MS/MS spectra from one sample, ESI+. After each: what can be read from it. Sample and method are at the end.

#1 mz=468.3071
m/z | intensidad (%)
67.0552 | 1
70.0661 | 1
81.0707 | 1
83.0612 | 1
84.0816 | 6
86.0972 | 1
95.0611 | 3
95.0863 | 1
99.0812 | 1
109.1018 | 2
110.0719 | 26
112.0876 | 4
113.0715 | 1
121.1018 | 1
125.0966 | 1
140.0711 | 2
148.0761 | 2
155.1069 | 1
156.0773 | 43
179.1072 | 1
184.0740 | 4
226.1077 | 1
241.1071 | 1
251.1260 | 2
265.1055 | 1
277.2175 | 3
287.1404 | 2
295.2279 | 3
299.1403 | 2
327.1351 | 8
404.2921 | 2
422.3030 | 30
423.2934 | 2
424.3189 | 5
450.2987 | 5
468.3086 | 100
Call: Peaks explained: 422.3030 C23H40N3O4+, 156.0773 C6H10N3O2+, 110.0719 C5H8N3+. Likely formula C24H41N3O6 ([M+H]+, ion C24H42N3O6+). Estimated probability 0.82. It comes off at 10.4 min.

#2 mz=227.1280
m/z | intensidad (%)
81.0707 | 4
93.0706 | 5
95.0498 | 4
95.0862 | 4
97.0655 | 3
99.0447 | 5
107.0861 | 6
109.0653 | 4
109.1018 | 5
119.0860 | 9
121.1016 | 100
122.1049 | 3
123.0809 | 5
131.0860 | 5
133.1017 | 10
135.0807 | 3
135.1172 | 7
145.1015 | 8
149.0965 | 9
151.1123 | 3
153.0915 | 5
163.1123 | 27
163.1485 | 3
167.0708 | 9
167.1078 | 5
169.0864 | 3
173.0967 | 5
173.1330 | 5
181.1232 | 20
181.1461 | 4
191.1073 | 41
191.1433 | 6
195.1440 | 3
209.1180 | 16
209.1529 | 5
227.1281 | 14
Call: The ion is C12H19O4+. Estimated probability 1.00. It comes off at 10.3 min.

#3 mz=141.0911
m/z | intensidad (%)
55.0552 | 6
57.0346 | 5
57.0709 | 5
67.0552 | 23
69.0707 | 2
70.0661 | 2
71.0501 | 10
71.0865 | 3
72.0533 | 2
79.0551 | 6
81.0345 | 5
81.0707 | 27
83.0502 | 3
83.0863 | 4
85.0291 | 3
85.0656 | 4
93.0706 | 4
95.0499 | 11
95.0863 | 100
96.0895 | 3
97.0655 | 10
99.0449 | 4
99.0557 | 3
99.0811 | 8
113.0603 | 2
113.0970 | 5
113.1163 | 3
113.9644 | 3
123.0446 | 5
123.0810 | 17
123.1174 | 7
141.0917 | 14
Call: Likely formula C8H12O2 ([M+H]+, ion C8H13O2+). Estimated probability 0.72. It comes off at 10.5 min.
Structure candidates for C8H14O3 [M+H-H2O]+, most likely first: 10% 2-Oxooctanoic acid, CCCCCCC(=O)C(=O)O; 4% 4-keto-n-caprylic acid, CCCCC(=O)CCC(=O)O; 86% something else

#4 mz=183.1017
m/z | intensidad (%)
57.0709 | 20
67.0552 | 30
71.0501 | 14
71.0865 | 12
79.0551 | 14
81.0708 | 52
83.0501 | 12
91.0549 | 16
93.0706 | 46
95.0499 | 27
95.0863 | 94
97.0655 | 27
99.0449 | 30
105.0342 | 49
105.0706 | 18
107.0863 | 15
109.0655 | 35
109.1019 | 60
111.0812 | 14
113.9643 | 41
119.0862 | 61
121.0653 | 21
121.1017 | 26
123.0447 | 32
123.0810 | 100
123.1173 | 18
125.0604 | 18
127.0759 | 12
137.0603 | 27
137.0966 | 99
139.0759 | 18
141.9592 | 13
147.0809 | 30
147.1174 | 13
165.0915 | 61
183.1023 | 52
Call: Assigned ions: 137.0966 C9H13O+, 123.0810 C8H11O+. The ion is C10H15O3+. Estimated probability 1.00. It comes off at 10.3 min.

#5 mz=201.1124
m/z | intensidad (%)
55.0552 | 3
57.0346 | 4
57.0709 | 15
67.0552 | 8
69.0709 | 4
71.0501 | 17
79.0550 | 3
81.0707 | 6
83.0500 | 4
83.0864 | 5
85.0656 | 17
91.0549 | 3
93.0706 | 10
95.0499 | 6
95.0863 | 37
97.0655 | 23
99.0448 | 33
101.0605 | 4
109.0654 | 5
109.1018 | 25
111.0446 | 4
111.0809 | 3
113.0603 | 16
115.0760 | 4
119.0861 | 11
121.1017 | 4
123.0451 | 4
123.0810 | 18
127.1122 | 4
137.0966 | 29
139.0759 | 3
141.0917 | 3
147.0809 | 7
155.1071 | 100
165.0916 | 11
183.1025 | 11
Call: Assigned ions: 155.1071 C9H15O2+, 137.0966 C9H13O+, 109.1018 C8H13+, 99.0448 C5H7O2+, 97.0655 C6H9O+, 95.0863 C7H11+. Likely formula C10H16O4 ([M+H]+, ion C10H17O4+). Estimated probability 0.81. It comes off at 10.5 min.

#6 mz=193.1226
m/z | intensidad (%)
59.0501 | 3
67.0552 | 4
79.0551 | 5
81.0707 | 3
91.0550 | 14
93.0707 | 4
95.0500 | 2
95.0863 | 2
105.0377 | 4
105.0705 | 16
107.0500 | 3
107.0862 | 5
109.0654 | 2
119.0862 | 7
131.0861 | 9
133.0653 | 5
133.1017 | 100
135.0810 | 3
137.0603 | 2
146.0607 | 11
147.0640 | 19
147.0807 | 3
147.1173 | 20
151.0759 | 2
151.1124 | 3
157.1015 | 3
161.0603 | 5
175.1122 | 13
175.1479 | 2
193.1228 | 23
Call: Peaks explained: 147.1173 C11H15+, 133.1017 C10H13+. The ion is C12H17O2+. Estimated probability 1.00. It comes off at 10.5 min.

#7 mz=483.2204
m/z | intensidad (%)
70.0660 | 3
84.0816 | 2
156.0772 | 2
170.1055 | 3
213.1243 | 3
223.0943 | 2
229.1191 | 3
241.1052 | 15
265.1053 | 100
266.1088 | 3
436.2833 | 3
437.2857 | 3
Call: No annotation. It comes off at 10.4 min.

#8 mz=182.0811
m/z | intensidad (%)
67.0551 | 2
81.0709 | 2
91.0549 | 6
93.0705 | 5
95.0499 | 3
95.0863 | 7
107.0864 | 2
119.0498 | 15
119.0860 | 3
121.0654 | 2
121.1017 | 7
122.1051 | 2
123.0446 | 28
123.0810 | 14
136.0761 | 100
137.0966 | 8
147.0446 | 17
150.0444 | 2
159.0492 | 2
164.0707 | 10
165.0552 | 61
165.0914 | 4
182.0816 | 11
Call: The precursor loses H3N (ammonia) to 165.0552, CH2O2 (formic acid (or H2O + CO)) to 136.0761. Characteristic ions: 136.0761 tyrosine immonium. Level 3: C9H11NO3 | [M+H]+ | Tyrosine or isomer | NC(Cc1ccc(O)cc1)C(=O)O. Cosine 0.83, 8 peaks. It comes off at 10.4 min.

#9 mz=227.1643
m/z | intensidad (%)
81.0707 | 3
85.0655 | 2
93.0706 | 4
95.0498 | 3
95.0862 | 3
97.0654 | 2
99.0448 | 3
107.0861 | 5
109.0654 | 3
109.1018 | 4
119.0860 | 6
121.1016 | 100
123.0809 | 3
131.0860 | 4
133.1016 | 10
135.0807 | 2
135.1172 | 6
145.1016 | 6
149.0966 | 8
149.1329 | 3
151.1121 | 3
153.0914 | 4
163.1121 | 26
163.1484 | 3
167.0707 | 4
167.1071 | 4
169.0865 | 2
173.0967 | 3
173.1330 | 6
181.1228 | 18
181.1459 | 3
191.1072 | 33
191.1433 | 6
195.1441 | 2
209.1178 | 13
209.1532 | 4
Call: Likely formula C13H22O3 ([M+H]+, ion C13H23O3+). Estimated probability 0.97. It comes off at 10.3 min.

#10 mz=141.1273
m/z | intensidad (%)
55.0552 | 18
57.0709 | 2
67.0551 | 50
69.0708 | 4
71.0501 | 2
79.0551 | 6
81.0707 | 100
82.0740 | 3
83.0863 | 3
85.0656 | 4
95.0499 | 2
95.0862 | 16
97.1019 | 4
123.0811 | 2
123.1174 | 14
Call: Peaks explained: 95.0862 C7H11+, 81.0707 C6H9+, 67.0551 C5H7+, 55.0552 C4H7+. The ion is C9H17O+. Class: Organooxygen compounds. May be an in-source fragment. Estimated probability 1.00. It comes off at 10.6 min.

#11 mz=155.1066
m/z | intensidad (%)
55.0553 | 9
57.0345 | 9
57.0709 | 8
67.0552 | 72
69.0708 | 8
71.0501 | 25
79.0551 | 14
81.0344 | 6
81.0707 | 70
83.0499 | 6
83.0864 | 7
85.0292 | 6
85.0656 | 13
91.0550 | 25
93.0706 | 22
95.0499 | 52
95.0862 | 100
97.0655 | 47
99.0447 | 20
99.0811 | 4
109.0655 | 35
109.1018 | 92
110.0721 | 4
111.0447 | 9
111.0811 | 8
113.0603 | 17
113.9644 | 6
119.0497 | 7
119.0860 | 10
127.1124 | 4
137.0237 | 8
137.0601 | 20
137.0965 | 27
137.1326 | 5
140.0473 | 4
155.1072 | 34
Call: The ion is C9H15O2+. Estimated probability 1.00. It comes off at 10.5 min.

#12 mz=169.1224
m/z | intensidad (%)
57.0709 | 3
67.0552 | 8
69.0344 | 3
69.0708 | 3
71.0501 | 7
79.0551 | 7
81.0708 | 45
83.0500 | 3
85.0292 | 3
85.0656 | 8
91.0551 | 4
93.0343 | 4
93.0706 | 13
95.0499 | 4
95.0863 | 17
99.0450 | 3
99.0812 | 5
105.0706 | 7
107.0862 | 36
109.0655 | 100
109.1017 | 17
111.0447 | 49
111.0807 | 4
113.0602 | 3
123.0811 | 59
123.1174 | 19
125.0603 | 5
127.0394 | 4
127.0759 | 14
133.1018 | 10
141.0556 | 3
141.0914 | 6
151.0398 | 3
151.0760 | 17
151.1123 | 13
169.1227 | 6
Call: The ion is C10H17O2+. Estimated probability 1.00. It comes off at 10.4 min.

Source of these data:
Organism: Mus musculus
Instrument: Q-Exactive
Study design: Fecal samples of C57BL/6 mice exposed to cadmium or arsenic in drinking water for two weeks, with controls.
Method: nanoLC Q-Exactive positive DDA
Strain: C57BL/6
Medium: drinking water
Material: feces
Time: 2 weeks exposure
Project: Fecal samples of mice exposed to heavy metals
